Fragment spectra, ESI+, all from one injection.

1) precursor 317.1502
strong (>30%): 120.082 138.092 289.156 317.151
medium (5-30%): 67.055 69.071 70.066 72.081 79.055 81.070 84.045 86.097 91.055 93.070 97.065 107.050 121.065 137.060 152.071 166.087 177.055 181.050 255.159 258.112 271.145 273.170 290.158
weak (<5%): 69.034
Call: Composition C17H21N2O4+; not identified further. Confidence 0.96. Retention 479 s.
Peaks:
  m/z 67.055 C5H7+
  m/z 69.034 C4H5O+
  m/z 69.071 C5H9+
  m/z 70.066 C4H8N+
  m/z 72.081 C4H10N+
  m/z 79.055 C6H7+
  m/z 81.070 C6H9+
  m/z 84.045 C4H6NO+
  m/z 86.097 C5H12N+
  m/z 91.055 C7H7+
  m/z 93.070 C7H9+
  m/z 97.065 C6H9O+
  m/z 107.050 C7H7O+
  m/z 120.082 C8H10N+
  m/z 121.065 C8H9O+
  m/z 137.060 C8H9O2+
  m/z 138.092 C8H12NO+
  m/z 152.071 C8H10NO2+
  m/z 166.087 C9H12NO2+
  m/z 177.055 C10H9O3+
  m/z 181.050 C9H9O4+
  m/z 271.145 C16H19N2O2+ (loss of CH2O2)
  m/z 289.156 C16H21N2O3+ (loss of CO)
  m/z 317.151 precursor

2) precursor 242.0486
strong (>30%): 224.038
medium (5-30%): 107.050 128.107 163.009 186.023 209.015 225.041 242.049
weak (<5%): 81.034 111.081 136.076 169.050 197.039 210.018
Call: Best formula C10H11NO4S as [M+H]+; not identified further. Retention 497 s.
Peaks:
  m/z 107.050 C7H7O+
  m/z 163.009 C8H5NOS+•
  m/z 169.050 C8H9O4+ (loss of C2H3NS)
  m/z 186.023 C7H8NO3S+ (loss of C3H4O)
  m/z 209.015 C9H7NO3S+•
  m/z 224.038 C10H10NO3S+ (loss of H2O)
  m/z 242.049 precursor

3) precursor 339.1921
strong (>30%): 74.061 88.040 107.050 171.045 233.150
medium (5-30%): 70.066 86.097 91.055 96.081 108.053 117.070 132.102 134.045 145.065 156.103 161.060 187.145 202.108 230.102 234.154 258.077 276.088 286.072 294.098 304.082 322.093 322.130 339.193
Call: Likely formula C17H26N2O5 ([M+H]+, ion C17H27N2O5+). Likely class: Carboxylic acids and derivatives. Confidence 0.92. Retention 484 s.
Peaks:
  m/z 70.066 C4H8N+
  m/z 74.061 C3H8NO+
  m/z 86.097 C5H12N+
  m/z 88.040 C3H6NO2+
  m/z 91.055 C7H7+
  m/z 96.081 C6H10N+
  m/z 107.050 C7H7O+
  m/z 117.070 C9H9+
  m/z 132.102 C6H14NO2+
  m/z 134.045 C4H8NO4+
  m/z 145.065 C10H9O+
  m/z 156.103 C8H14NO2+
  m/z 161.060 C10H9O2+
  m/z 171.045 C11H7O2+
  m/z 187.145 C9H19N2O2+
  m/z 202.108 C9H16NO4+
  m/z 233.150 C10H21N2O4+
  m/z 339.193 precursor

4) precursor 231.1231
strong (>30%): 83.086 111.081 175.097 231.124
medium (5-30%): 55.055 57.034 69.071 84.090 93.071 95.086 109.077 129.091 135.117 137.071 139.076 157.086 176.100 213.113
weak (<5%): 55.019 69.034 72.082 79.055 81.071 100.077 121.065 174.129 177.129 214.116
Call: Likely formula C11H18O5 ([M+H]+, ion C11H19O5+). Confidence 0.84. Retention 493 s.
Structure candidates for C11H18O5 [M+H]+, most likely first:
  8-(oxiran-2-ylmethoxy)-8-oxooctanoic acid, O=C(O)CCCCCCC(=O)OCC1CO1, p=0.29
  none of these, p=0.71
Peaks:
  m/z 55.055 C4H7+
  m/z 57.034 C3H5O+
  m/z 69.034 C4H5O+
  m/z 69.071 C5H9+
  m/z 81.071 C6H9+
  m/z 83.086 C6H11+
  m/z 93.071 C7H9+
  m/z 95.086 C7H11+
  m/z 111.081 C7H11O+
  m/z 121.065 C8H9O+
  m/z 129.091 C7H13O2+
  m/z 135.117 C10H15+ (loss of CH4O5)
  m/z 139.076 C8H11O2+ (loss of C3H8O3)
  m/z 157.086 C8H13O3+ (loss of C3H6O2)
  m/z 175.097 C8H15O4+ (loss of C3H4O)
  m/z 213.113 C11H17O4+ (loss of H2O)
  m/z 231.124 precursor

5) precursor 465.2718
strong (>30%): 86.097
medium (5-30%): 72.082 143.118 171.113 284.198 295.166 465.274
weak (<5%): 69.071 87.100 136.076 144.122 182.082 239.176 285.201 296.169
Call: Likely formula C23H36N4O6 ([M+H]+, ion C23H37N4O6+). Likely class: Polypeptides. Confidence 0.99. Retention 476 s.
Peaks:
  m/z 69.071 C5H9+
  m/z 72.082 C4H10N+
  m/z 86.097 C5H12N+
  m/z 143.118 C7H15N2O+
  m/z 171.113 C8H15N2O2+
  m/z 182.082 C9H12NO3+
  m/z 284.198 C14H26N3O3+
  m/z 295.166 C15H23N2O4+
  m/z 465.274 precursor

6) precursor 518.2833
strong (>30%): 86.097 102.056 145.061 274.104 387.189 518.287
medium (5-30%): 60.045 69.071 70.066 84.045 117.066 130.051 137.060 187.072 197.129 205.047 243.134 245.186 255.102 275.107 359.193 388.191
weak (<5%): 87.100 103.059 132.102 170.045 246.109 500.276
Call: Likely formula C22H39N5O9 ([M+H]+, ion C22H40N5O9+). Confidence 0.99. Retention 496 s.
Peaks:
  m/z 60.045 C2H6NO+
  m/z 69.071 C5H9+
  m/z 70.066 C4H8N+
  m/z 84.045 C4H6NO+
  m/z 86.097 C5H12N+
  m/z 102.056 C4H8NO2+
  m/z 117.066 C4H9N2O2+
  m/z 130.051 C5H8NO3+
  m/z 137.060 C8H9O2+
  m/z 145.061 C5H9N2O3+
  m/z 187.072 C7H11N2O4+
  m/z 197.129 C10H17N2O2+
  m/z 205.047 C6H9N2O6+
  m/z 359.193 C15H27N4O6+
  m/z 387.189 C16H27N4O7+
  m/z 500.276 C22H38N5O8+ (loss of H2O)
  m/z 518.287 precursor

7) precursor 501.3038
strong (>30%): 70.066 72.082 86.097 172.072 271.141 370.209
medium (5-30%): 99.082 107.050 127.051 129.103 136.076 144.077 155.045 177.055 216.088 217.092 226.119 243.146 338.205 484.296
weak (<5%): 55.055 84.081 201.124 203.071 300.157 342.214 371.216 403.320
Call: Likely formula C22H40N6O7 ([M+H]+, ion C22H41N6O7+). Likely class: Carboxylic acids and derivatives. Confidence 0.98. Retention 494 s.
Structure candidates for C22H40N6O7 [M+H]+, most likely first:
  CC(C)CC(NC(=O)C(NC(=O)C(NC(=O)C(CC(N)=O)NC(=O)CN)C(C)C)C(C)C)C(=O)O (in silico), p=0.08
  CCC(C)C(NC(=O)C(NC(=O)C(NC(=O)C(CC(N)=O)NC(=O)CN)C(C)C)C(C)C)C(=O)O (in silico), p=0.04
  none of these, p=0.88
Peaks:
  m/z 70.066 C4H8N+
  m/z 72.082 C4H10N+
  m/z 84.081 C5H10N+
  m/z 86.097 C5H12N+
  m/z 99.082 C6H11O+
  m/z 107.050 C7H7O+
  m/z 127.051 C5H7N2O2+
  m/z 129.103 C6H13N2O+
  m/z 136.076 C8H10NO+
  m/z 144.077 C5H10N3O2+
  m/z 155.045 C6H7N2O3+
  m/z 172.072 C6H10N3O3+
  m/z 177.055 C10H9O3+
  m/z 201.124 C9H17N2O3+
  m/z 216.088 C9H14NO5+
  m/z 226.119 C10H16N3O3+
  m/z 243.146 C10H19N4O3+
  m/z 271.141 C11H19N4O4+
  m/z 300.157 C13H22N3O5+
  m/z 338.205 C12H28N5O6+

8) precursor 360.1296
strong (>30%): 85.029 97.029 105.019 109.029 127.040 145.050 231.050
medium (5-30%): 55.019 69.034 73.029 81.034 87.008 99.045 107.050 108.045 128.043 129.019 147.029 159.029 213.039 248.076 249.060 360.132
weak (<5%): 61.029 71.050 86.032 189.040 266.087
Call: Composition C15H22NO9+; not identified further. Confidence 1.00. Retention 474 s.
Peaks:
  m/z 55.019 C3H3O+
  m/z 61.029 C2H5O2+
  m/z 69.034 C4H5O+
  m/z 71.050 C4H7O+
  m/z 73.029 C3H5O2+
  m/z 81.034 C5H5O+
  m/z 85.029 C4H5O2+
  m/z 87.008 C3H3O3+
  m/z 97.029 C5H5O2+
  m/z 99.045 C5H7O2+
  m/z 105.019 C3H5O4+
  m/z 107.050 C7H7O+
  m/z 109.029 C6H5O2+
  m/z 127.040 C6H7O3+
  m/z 129.019 C5H5O4+
  m/z 145.050 C6H9O4+
  m/z 147.029 C5H7O5+
  m/z 159.029 C6H7O5+
  m/z 189.040 C7H9O6+
  m/z 231.050 C9H11O7+
  m/z 360.132 precursor

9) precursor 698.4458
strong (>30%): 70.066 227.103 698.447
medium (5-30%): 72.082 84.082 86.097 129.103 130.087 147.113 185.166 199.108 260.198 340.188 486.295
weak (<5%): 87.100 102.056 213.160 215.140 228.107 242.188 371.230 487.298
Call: Likely formula C33H59N7O9 ([M+H]+, ion C33H60N7O9+). Confidence 0.99. Retention 493 s.
Peaks:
  m/z 70.066 C4H8N+
  m/z 72.082 C4H10N+
  m/z 84.082 C5H10N+
  m/z 86.097 C5H12N+
  m/z 129.103 C6H13N2O+
  m/z 130.087 C6H12NO2+
  m/z 147.113 C6H15N2O2+
  m/z 185.166 C10H21N2O+
  m/z 199.108 C9H15N2O3+
  m/z 227.103 C10H15N2O4+
  m/z 242.188 C12H24N3O2+
  m/z 260.198 C12H26N3O3+
  m/z 340.188 C16H26N3O5+
  m/z 486.295 C22H40N5O7+
  m/z 698.447 precursor

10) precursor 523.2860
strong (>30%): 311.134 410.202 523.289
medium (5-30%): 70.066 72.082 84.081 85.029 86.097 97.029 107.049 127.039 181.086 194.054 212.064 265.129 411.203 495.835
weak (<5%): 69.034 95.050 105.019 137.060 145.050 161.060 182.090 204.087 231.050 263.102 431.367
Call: Likely formula C22H40N6O7 ([M+Na]+, ion C22H40N6NaO7+). Likely class: Carboxylic acids and derivatives. Another ion of the same compound would help confirm this. Confidence 0.93. Retention 494 s.
Peaks:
  m/z 69.034 C4H5O+
  m/z 70.066 C4H8N+
  m/z 72.082 C4H10N+
  m/z 84.081 C5H10N+
  m/z 85.029 C4H5O2+
  m/z 86.097 C5H12N+
  m/z 95.050 C6H7O+
  m/z 97.029 C5H5O2+
  m/z 107.049 C7H7O+
  m/z 127.039 C6H7O3+
  m/z 137.060 C8H9O2+
  m/z 161.060 C10H9O2+
  m/z 181.086 C10H13O3+
  m/z 231.050 C8H8N4NaO3+
  m/z 263.102 C11H16N2NaO4+
  m/z 410.202 C16H29N5NaO6+
  m/z 523.289 precursor

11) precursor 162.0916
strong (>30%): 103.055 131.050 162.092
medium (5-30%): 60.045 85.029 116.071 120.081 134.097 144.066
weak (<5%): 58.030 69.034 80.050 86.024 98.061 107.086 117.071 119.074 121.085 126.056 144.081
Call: Composition C10H12NO+; not identified further. Confidence 0.99. Retention 477 s.
Peaks:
  m/z 60.045 C2H6NO+
  m/z 103.055 C8H7+ (loss of C2H5NO)
  m/z 120.081 C8H10N+ (loss of C2H2O)
  m/z 131.050 C9H7O+ (loss of CH5N)
  m/z 134.097 C9H12N+ (loss of CO)
  m/z 144.081 C10H10N+ (loss of H2O)
  m/z 162.092 precursor

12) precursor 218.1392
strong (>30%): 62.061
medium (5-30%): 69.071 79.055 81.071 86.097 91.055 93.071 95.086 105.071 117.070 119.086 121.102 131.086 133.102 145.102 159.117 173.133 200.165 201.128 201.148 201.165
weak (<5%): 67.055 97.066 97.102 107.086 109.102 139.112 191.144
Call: Composition C10H20NO4+; not identified further. Confidence 0.97. Retention 475 s.
Peaks:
  m/z 62.061 C2H8NO+
  m/z 67.055 C5H7+
  m/z 69.071 C5H9+
  m/z 79.055 C6H7+
  m/z 81.071 C6H9+
  m/z 86.097 C5H12N+
  m/z 91.055 C7H7+
  m/z 93.071 C7H9+
  m/z 95.086 C7H11+
  m/z 97.066 C6H9O+
  m/z 105.071 C8H9+
  m/z 107.086 C8H11+
  m/z 117.070 C9H9+
  m/z 119.086 C9H11+ (loss of CH9NO4)
  m/z 121.102 C9H13+ (loss of CH7NO4)

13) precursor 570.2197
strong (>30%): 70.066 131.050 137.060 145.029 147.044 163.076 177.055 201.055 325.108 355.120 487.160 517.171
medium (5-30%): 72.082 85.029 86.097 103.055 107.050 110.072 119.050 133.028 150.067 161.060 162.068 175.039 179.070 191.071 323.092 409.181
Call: Composition C26H36NO13+; not identified further. Confidence 1.00. Retention 490 s.
Peaks:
  m/z 85.029 C4H5O2+
  m/z 103.055 C8H7+
  m/z 107.050 C7H7O+
  m/z 119.050 C8H7O+
  m/z 131.050 C9H7O+
  m/z 133.028 C8H5O2+
  m/z 137.060 C8H9O2+
  m/z 145.029 C9H5O2+
  m/z 147.044 C9H7O2+
  m/z 161.060 C10H9O2+
  m/z 162.068 C10H10O2+•
  m/z 163.076 C10H11O2+
  m/z 175.039 C10H7O3+
  m/z 177.055 C10H9O3+
  m/z 179.070 C10H11O3+
  m/z 191.071 C11H11O3+
  m/z 201.055 C12H9O3+

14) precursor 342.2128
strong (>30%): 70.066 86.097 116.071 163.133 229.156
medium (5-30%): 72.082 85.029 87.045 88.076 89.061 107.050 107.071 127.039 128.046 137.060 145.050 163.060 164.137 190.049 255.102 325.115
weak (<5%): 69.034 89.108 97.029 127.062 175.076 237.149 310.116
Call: Composition C14H32NO8+; not identified further. Likely class: Organooxygen compounds. Confidence 1.00. Retention 497 s.
Peaks:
  m/z 85.029 C4H5O2+
  m/z 87.045 C4H7O2+
  m/z 89.061 C4H9O2+
  m/z 97.029 C5H5O2+
  m/z 107.050 C7H7O+
  m/z 107.071 C4H11O3+
  m/z 127.039 C6H7O3+
  m/z 137.060 C8H9O2+
  m/z 145.050 C6H9O4+
  m/z 163.060 C6H11O5+
  m/z 163.133 C8H19O3+
  m/z 175.076 C11H11O2+

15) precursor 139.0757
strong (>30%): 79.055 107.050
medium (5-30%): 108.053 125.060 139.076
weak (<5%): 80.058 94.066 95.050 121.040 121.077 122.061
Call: Likely formula C8H10O2 ([M+H]+, ion C8H11O2+). Confidence 1.00. Retention 490 s.
Structure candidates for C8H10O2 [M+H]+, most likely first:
  Creosol, COc1cc(C)ccc1O, p=0.40
  2-Methoxy-5-methylphenol, COc1ccc(C)cc1O, p=0.09
  2-methoxy-6-methylphenol, COc1cccc(C)c1O, p=0.04
  6-methoxy-5-methylcyclohexa-2,4-dien-1-one, COC1C(=O)C=CC=C1C, p=0.04
  none of these, p=0.43
Peaks:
  m/z 79.055 C6H7+ (loss of C2H4O2)
  m/z 107.050 C7H7O+ (loss of CH4O)
  m/z 125.060 C7H9O2+ (loss of CH2)
  m/z 139.076 precursor

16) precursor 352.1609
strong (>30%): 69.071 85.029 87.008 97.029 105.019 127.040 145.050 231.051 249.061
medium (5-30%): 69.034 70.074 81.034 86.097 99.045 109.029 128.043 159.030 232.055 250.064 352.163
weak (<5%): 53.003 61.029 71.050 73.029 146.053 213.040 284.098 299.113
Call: Likely formula C14H22O9 ([M+NH4]+, ion C14H26NO9+). Confidence 0.99. Retention 477 s.
Structure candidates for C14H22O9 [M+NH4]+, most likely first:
  CC(C)=CCOC1OC(COC(=O)CC(=O)O)C(O)C(O)C1O (in silico), p=0.10
  C=CC(C)(C)OC1OC(COC(=O)CC(=O)O)C(O)C(O)C1O (in silico), p=0.04
  none of these, p=0.86
Peaks:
  m/z 61.029 C2H5O2+
  m/z 69.034 C4H5O+
  m/z 69.071 C5H9+
  m/z 73.029 C3H5O2+
  m/z 81.034 C5H5O+
  m/z 85.029 C4H5O2+
  m/z 87.008 C3H3O3+
  m/z 97.029 C5H5O2+
  m/z 99.045 C5H7O2+
  m/z 105.019 C3H5O4+
  m/z 109.029 C6H5O2+
  m/z 127.040 C6H7O3+
  m/z 145.050 C6H9O4+
  m/z 159.030 C6H7O5+
  m/z 249.061 C9H13O8+
  m/z 352.163 precursor

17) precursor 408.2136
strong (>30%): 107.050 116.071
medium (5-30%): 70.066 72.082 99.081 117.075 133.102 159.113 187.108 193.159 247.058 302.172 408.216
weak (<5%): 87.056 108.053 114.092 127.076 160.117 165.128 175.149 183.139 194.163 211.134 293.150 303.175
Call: Likely formula C20H29N3O6 ([M+H]+, ion C20H30N3O6+). Likely class: Carboxylic acids and derivatives. Confidence 0.93. Retention 479 s.
Peaks:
  m/z 70.066 C4H8N+
  m/z 72.082 C4H10N+
  m/z 99.081 C6H11O+
  m/z 107.050 C7H7O+
  m/z 116.071 C5H10NO2+
  m/z 133.102 C10H13+
  m/z 159.113 C7H15N2O2+
  m/z 187.108 C8H15N2O3+
  m/z 193.159 C13H21O+
  m/z 302.172 C13H24N3O5+
  m/z 408.216 precursor

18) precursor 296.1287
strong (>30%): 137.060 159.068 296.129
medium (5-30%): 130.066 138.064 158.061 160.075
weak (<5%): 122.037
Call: Likely formula C18H17NO3 ([M+H]+, ion C18H18NO3+). Confidence 0.99. Retention 477 s.
Peaks:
  m/z 130.066 C9H8N+
  m/z 137.060 C8H9O2+
  m/z 158.061 C10H8NO+
  m/z 159.068 C10H9NO+•
  m/z 296.129 precursor

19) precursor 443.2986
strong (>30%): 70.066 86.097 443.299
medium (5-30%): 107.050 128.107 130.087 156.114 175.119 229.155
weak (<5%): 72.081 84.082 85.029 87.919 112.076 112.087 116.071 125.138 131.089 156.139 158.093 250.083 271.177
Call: Likely formula C20H38N6O5 ([M+H]+, ion C20H39N6O5+). Confidence 0.95. Retention 497 s.
Structure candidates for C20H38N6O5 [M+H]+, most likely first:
  Leupeptin acid, CC(=O)NC(CC(C)C)C(=O)NC(CC(C)C)C(=O)NC(CCCN=C(N)N)C(=O)O, p=0.30
  none of these, p=0.70
Peaks:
  m/z 70.066 C4H8N+
  m/z 86.097 C5H12N+
  m/z 107.050 C7H7O+
  m/z 112.076 C6H10NO+
  m/z 128.107 C7H14NO+
  m/z 130.087 C6H12NO2+
  m/z 156.114 C7H14N3O+
  m/z 175.119 C6H15N4O2+
  m/z 229.155 C11H21N2O3+
  m/z 443.299 precursor

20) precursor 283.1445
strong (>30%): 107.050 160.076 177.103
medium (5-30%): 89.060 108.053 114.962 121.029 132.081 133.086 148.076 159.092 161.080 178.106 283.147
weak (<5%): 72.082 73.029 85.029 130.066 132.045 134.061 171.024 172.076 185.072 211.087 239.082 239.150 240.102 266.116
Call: Likely formula C17H18N2O2 ([M+H]+, ion C17H19N2O2+). Confidence 0.98. Retention 472 s.
Structure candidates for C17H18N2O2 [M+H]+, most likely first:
  Oc1ccc(CNCCc2c[nH]c3ccc(O)cc23)cc1 (in silico), p=0.14
  none of these, p=0.86
Peaks:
  m/z 107.050 C7H7O+
  m/z 121.029 C7H5O2+
  m/z 132.081 C9H10N+
  m/z 148.076 C9H10NO+
  m/z 159.092 C10H11N2+
  m/z 160.076 C10H10NO+
  m/z 177.103 C10H13N2O+
  m/z 211.087 C13H11N2O+ (loss of C4H8O)
  m/z 283.147 precursor

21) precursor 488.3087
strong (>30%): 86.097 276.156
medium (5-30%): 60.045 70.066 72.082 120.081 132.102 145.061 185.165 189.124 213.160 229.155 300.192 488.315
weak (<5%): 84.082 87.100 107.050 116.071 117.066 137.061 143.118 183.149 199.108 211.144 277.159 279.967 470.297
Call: Likely formula C22H41N5O7 ([M+H]+, ion C22H42N5O7+). Likely class: Polypeptides. Confidence 0.96. Retention 492 s.
Peaks:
  m/z 60.045 C2H6NO+
  m/z 70.066 C4H8N+
  m/z 72.082 C4H10N+
  m/z 86.097 C5H12N+
  m/z 120.081 C8H10N+
  m/z 132.102 C6H14NO2+
  m/z 145.061 C5H9N2O3+
  m/z 185.165 C10H21N2O+
  m/z 189.124 C8H17N2O3+
  m/z 213.160 C11H21N2O2+
  m/z 229.155 C11H21N2O3+
  m/z 276.156 C11H22N3O5+
  m/z 488.315 precursor

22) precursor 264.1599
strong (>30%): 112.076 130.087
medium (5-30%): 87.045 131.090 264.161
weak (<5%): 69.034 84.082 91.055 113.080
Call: Composition C15H22NO3+; not identified further. Confidence 1.00. Retention 478 s.
Peaks:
  m/z 87.045 C4H7O2+
  m/z 112.076 C6H10NO+
  m/z 130.087 C6H12NO2+
  m/z 264.161 precursor

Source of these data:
Source: Cyrtopodium glutiniferum
Acquired on: Q Exactive Plus
Preparation in this study: Orchid extracts analysed on a Q Exactive Plus mass spectrometer.
Study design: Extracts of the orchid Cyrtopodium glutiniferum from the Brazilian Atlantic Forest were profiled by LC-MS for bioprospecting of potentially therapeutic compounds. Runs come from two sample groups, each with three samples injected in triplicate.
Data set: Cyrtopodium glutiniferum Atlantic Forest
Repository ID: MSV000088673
